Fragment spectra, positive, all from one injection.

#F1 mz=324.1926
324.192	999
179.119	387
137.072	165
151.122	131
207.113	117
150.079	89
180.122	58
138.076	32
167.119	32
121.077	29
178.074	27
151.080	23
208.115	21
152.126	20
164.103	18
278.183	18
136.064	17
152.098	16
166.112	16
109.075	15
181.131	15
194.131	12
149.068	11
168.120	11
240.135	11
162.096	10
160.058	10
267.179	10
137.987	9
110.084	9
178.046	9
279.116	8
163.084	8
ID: Peaks explained: 207.113 C11H15N2O2+, 179.119 C10H15N2O+. Ion C16H26N3O4+, likely [M+H]+ of C16H25N3O4; structure open. Likely class: Carboxylic acids and derivatives. Confidence 0.96. Retention 3.0 min.

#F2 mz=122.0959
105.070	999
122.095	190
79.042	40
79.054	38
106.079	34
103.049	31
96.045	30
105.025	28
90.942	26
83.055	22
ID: Composition C8H12N+; not identified further. Likely class: Benzene and substituted derivatives. Confidence 1.00. Retention 3.4 min.

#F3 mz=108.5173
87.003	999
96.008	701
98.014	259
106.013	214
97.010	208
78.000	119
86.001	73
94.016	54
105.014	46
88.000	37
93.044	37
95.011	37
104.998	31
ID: No confident match or formula. Retention 10.0 min.

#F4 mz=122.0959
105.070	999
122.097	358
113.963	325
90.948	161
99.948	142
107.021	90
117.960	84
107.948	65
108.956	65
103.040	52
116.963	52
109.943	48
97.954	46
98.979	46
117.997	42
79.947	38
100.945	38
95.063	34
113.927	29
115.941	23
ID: Composition C8H12N+; not identified further. Likely class: Benzene and substituted derivatives. Confidence 0.98. Retention 10.2 min.

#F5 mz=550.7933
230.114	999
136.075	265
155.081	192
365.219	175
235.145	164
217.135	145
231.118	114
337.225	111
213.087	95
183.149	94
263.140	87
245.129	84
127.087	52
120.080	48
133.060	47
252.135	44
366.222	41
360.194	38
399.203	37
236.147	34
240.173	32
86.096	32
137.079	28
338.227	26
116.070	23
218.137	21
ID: Unknown. Retention 2.7 min.

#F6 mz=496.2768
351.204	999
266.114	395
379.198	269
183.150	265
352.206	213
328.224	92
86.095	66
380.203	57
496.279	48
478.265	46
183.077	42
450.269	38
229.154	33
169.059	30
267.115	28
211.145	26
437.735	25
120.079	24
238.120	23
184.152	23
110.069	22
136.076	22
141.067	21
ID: Ion C23H38N5O7+, likely [M+H]+ of C23H37N5O7; structure open. Likely class: Polypeptides. Confidence 0.96. Retention 2.6 min.
Ranked candidates for C23H37N5O7 [M+H]+: CCC(C)C(NC(=O)C1CCCN1C(=O)CNC(=O)C1CCC(=O)N1)C(=O)NC(C(=O)O)C(C)C (in silico): 0.15; CC(C)CC(NC(=O)C1CCCN1C(=O)CNC(=O)C1CCC(=O)N1)C(=O)NC(C(=O)O)C(C)C (in silico): 0.04; something else: 0.81

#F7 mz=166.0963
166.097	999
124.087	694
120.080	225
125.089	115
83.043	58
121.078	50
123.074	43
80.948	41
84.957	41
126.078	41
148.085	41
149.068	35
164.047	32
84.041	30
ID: Unassigned. Retention 6.5 min.

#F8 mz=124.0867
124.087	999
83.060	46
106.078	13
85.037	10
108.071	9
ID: Composition C6H10N3+; not identified further. Confidence 0.94. Retention 7.0 min.

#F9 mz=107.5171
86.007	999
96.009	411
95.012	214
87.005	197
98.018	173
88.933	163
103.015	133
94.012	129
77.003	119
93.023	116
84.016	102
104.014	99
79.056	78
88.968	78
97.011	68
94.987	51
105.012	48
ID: No annotation. Retention 10.2 min.

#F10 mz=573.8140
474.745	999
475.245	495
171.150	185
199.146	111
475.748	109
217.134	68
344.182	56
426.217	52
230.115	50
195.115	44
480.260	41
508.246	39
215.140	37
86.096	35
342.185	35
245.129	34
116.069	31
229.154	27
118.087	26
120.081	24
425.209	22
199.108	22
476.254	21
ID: No confident match or formula. Retention 2.8 min.

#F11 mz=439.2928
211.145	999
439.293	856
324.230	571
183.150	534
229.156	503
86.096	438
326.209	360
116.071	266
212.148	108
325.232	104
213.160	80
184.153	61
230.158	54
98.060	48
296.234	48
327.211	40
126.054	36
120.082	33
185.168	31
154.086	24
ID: Assigned ions: 229.156 C11H21N2O3+, 213.160 C11H21N2O2+, 211.145 C11H19N2O2+, 183.150 C10H19N2O+, 116.071 C5H10NO2+, 86.096 C5H12N+. Ion C22H39N4O5+, likely [M+H]+ of C22H38N4O5; structure open. Likely class: Polypeptides. Confidence 0.98. Retention 2.6 min.
Ranked candidates for C22H38N4O5 [M+H]+: CC(C)CC(N)C(=O)N1CCCC1C(=O)NC(CC(C)C)C(=O)N1CCCC1C(=O)O (in silico): 0.07; CCC(C)C(N)C(=O)N1CCCC1C(=O)NC(CC(C)C)C(=O)N1CCCC1C(=O)O (in silico): 0.04; CCC(C)C(NC(=O)C1CCCN1C(=O)C(N)CC(C)C)C(=O)N1CCCC1C(=O)O (in silico): 0.03; something else: 0.86

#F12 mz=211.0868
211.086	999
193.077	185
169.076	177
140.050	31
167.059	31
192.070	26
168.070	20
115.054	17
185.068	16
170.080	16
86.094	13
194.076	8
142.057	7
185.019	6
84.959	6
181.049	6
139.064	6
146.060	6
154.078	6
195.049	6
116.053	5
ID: [M+H]+ of C13H10N2O: 1-acetyl beta carboline, CC(=O)c1nccc2c1[nH]c1ccccc12. Confidence 0.93. Retention 3.4 min.
Ranked candidates for C13H10N2O [M+H]+: 1-acetyl beta carboline, CC(=O)c1nccc2c1[nH]c1ccccc12: 0.93; something else: 0.07

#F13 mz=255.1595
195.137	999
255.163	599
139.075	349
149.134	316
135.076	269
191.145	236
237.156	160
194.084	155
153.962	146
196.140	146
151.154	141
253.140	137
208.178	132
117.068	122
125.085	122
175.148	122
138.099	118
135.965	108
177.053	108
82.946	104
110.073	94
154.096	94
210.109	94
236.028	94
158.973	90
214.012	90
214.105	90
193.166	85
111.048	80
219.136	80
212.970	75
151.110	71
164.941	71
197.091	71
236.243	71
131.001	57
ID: Not annotated. Retention 3.5 min.

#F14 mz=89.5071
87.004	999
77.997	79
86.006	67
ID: Unknown. Retention 10.2 min.

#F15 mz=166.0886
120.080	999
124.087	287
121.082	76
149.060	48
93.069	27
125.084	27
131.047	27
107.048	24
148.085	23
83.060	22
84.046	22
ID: Unknown. Retention 9.1 min.

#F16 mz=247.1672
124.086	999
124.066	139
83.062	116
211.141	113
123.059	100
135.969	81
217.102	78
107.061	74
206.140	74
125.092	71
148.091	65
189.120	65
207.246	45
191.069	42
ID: Composition C12H19N6+; not identified further. Confidence 0.96. Retention 7.1 min.

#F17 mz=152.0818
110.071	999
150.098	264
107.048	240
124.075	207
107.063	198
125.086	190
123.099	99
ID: Ion C7H10N3O+, likely [M+H]+ of C7H9N3O; structure open. Confidence 0.93. Retention 8.9 min.
Ranked candidates for C7H9N3O [M+H]+: 3-amino-6,8-dihydro-5H-imidazo[1,5-a]pyridin-7-one, Nc1ncc2n1CCC(=O)C2: 0.12; something else: 0.88

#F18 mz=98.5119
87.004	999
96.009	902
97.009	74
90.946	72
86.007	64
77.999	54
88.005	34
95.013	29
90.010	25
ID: Unassigned. Retention 10.1 min.

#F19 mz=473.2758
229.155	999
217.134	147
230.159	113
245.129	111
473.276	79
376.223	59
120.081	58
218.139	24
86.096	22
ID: Ion C25H37N4O5+, likely [M+H]+ of C25H36N4O5; structure open. Confidence 1.00. Retention 2.7 min.
Ranked candidates for C25H36N4O5 [M+H]+: CCC(C)C(NC(=O)C1CCCN1C(=O)C(Cc1ccccc1)NC(=O)C1CCCN1)C(=O)O (in silico): 0.19; CC(C)CC(NC(=O)C1CCCN1C(=O)C(Cc1ccccc1)NC(=O)C1CCCN1)C(=O)O (in silico): 0.03; something else: 0.78

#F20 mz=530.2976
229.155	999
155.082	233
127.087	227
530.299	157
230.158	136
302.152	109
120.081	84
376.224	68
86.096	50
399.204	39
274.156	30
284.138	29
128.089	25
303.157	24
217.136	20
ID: Fragments: 229.155 C11H21N2O3+, 155.082 C7H11N2O2+, 127.087 C6H11N2O+. Ion C27H40N5O6+, likely [M+H]+ of C27H39N5O6; structure open. Likely class: Polypeptides. Confidence 0.98. Retention 2.7 min.
Ranked candidates for C27H39N5O6 [M+H]+: CCC(C)C(NC(=O)C1CCCN1C(=O)C(Cc1ccccc1)NC(=O)C1CCCN1C(=O)CN)C(=O)O: 0.49; CC(C)CC(NC(=O)C1CCCN1C(=O)C(Cc1ccccc1)NC(=O)C1CCCN1C(=O)CN)C(=O)O: 0.21; something else: 0.30

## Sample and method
Organism: Escherichia coli
Acquired on: maXis 4G
Study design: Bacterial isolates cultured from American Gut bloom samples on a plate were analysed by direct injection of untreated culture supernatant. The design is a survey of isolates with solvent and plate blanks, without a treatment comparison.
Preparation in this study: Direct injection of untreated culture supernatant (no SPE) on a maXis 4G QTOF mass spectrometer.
Material: culture supernatant
Method: direct injection, maXis 4G
Extract: untreated, no SPE
Setting: American Gut bloom isolates
Study: AMG Bloom Attack untreated supernatant
